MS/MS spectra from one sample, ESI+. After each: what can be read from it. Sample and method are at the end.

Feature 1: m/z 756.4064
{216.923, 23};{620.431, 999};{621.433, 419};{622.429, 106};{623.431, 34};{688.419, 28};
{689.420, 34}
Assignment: No confident match or formula. Retention time: 642 s.

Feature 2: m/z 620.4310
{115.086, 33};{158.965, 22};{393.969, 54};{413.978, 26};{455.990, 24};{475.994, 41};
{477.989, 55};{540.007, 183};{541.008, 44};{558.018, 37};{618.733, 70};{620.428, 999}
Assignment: Not annotated. Retention time: 664 s.

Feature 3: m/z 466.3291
{155.011, 53} "C3H8O5P+";{294.316, 999} "C20H40N+ (loss of C3H9O6P)";{295.319, 238};{296.322, 21};{312.327, 220} "C20H42NO+ (loss of C3H7O5P)";{313.329, 54};
{392.292, 63} "C20H43NO4P+ (loss of C3H6O2)";{448.319, 68} "C23H47NO5P+ (loss of H2O)";{466.329, 125} "C23H49NO6P+ (precursor)"
Assignment: Composition C23H49NO6P+; not identified further. Likely class: Glycerophospholipids. Confidence 1.00. Retention time: 464 s.

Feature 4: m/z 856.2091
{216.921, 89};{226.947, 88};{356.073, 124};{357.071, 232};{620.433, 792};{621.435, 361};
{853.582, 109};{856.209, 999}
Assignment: Not annotated. Retention time: 653 s.

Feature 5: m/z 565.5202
{95.085, 107} "C7H11+";{97.102, 90} "C7H13+";{107.086, 74} "C8H11+";{109.100, 119} "C8H13+";{111.116, 91} "C8H15+";{121.101, 211} "C9H13+";
{123.117, 77} "C9H15+";{125.096, 80} "C8H13O+";{135.117, 259} "C10H15+";{137.133, 61} "C10H17+";{139.112, 152} "C9H15O+";{149.132, 215} "C11H17+";
{151.149, 63};{153.127, 157} "C10H17O+";{163.148, 175} "C12H19+";{167.143, 97} "C11H19O+";{177.165, 127};{181.159, 88} "C12H21O+";
{191.178, 79} "C14H23+";{195.174, 67} "C13H23O+";{209.190, 65} "C14H25O+";{247.242, 514} "C18H31+";{248.245, 103};{265.253, 999} "C18H33O+";
{266.256, 226};{283.263, 151} "C18H35O2+";{284.296, 110};{529.499, 148} "C36H65O2+ (loss of 2 H2O)"
Assignment: Composition C36H69O4+; not identified further. Confidence 1.00. Retention time: 541 s.

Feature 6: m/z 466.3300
{84.081, 22};{98.984, 22};{155.010, 64} "C3H8O5P+";{294.316, 999} "C20H40N+ (loss of C3H9O6P)";{295.319, 243};{296.322, 22};
{312.327, 209} "C20H42NO+ (loss of C3H7O5P)";{313.330, 41};{392.291, 59} "C20H43NO4P+ (loss of C3H6O2)";{448.320, 44} "C23H47NO5P+ (loss of H2O)";{466.329, 89} "C23H49NO6P+ (precursor)"
Assignment: Composition C23H49NO6P+; not identified further. Likely class: Glycerophospholipids. Confidence 1.00. Retention time: 467 s.

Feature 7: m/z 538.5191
{252.268, 102} "C17H34N+";{253.271, 24};{264.268, 999} "C18H34N+";{265.272, 217};{282.279, 163} "C18H36NO+";{283.284, 26};
{520.509, 25}
Assignment: Cer 18:1;O2/16:0, C34H67NO3, [M+H]+; ceramide by its class-specific fragments. Retention time: 677 s.

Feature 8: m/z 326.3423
{88.076, 20} "C4H10NO+";{102.091, 17};{158.153, 15};{256.263, 481} "C16H34NO+ (loss of C5H10)";{257.267, 70};{326.342, 999} "C21H44NO+ (precursor)"
Assignment: Composition C21H44NO+; not identified further. Likely class: Fatty Acyls. Confidence 1.00. Retention time: 568 s.

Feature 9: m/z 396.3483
{81.072, 38};{83.085, 36} "C6H11+";{86.097, 877} "C5H12N+";{87.102, 67};{95.084, 61};{97.099, 27};
{107.085, 57} "C8H11+";{109.100, 52};{121.101, 53} "C9H13+";{132.101, 999} "C6H14NO2+";{133.105, 54};{135.116, 103} "C10H15+";
{149.133, 57} "C11H17+";{247.244, 27};{265.254, 34} "C18H33O+ (loss of C6H13NO2)"
Assignment: [M+H]+ of FA 18:1 amide of leucine, C24H45NO3; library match, given at the level the spectrum supports. The chain is known only by its carbons and double bonds. Retention time: 536 s.

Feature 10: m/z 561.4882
{81.070, 41} "C6H9+";{95.086, 82} "C7H11+";{109.101, 67} "C8H13+";{121.100, 30} "C9H13+";{123.116, 47} "C9H15+";{135.116, 31} "C10H15+";
{137.132, 40} "C10H17+";{151.148, 46} "C11H19+";{165.164, 30} "C12H21+";{223.169, 27} "C14H23O2+";{279.232, 34} "C18H31O2+";{293.247, 68} "C19H33O2+";
{307.263, 98} "C20H35O2+";{321.279, 75} "C21H37O2+";{335.295, 32} "C22H39O2+";{391.357, 74} "C26H47O2+ (loss of C10H18O2)";{405.373, 115} "C27H49O2+ (loss of C9H16O2)";{406.377, 34};
{419.388, 71} "C28H51O2+ (loss of C8H14O2)";{431.353, 29} "C28H47O3+ (loss of C8H18O)";{445.368, 30} "C29H49O3+ (loss of C7H16O)";{449.363, 50} "C28H49O4+ (loss of C8H16)";{459.384, 38} "C30H51O3+ (loss of C6H14O)";{463.379, 58} "C29H51O4+ (loss of C7H14)";
{477.395, 72} "C30H53O4+ (loss of C6H12)";{543.478, 134} "C36H63O3+ (loss of H2O)";{544.481, 55};{561.488, 999} "C36H65O4+ (precursor)"
Assignment: Composition C36H65O4+; not identified further. Confidence 0.99. Retention time: 517 s.

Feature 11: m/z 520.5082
{252.266, 114};{253.266, 22};{264.268, 999} "C18H34N+";{265.273, 196};{266.277, 32};{282.280, 121} "C18H36NO+";
{283.281, 64}
Assignment: Cer 18:1;O2/16:0, C34H67NO3, [M+H-H2O]+; ceramide by its class-specific fragments. Double-bond positions are not determined. Retention time: 678 s.

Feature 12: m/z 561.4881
{81.070, 234} "C6H9+";{83.086, 331} "C6H11+";{95.085, 689} "C7H11+";{97.101, 603} "C7H13+";{107.085, 212} "C8H11+";{109.101, 470} "C8H13+";
{111.117, 394} "C8H15+";{119.085, 234} "C9H11+";{121.101, 357} "C9H13+";{123.117, 338} "C9H15+";{133.101, 548} "C10H13+";{135.116, 369};
{147.116, 457} "C11H15+";{149.131, 374};{151.110, 297};{151.148, 207} "C11H19+";{161.132, 406} "C12H17+";{163.147, 236};
{165.163, 214} "C12H21+";{175.148, 305} "C13H19+";{179.142, 303};{189.164, 269} "C14H21+";{193.157, 257};{245.226, 938} "C18H29+";
{246.229, 209};{263.237, 999} "C18H31O+";{543.477, 246} "C36H63O3+ (loss of H2O)";{561.488, 934} "C36H65O4+ (precursor)"
Assignment: Composition C36H65O4+; not identified further. Confidence 1.00. Retention time: 513 s.

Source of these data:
Source given for the study: food metagenome
Instrument: maXis
Extract: ethanol
Method: C18 reversed-phase UHPLC, maXis Impact, positive mode
Material: turkey
Title: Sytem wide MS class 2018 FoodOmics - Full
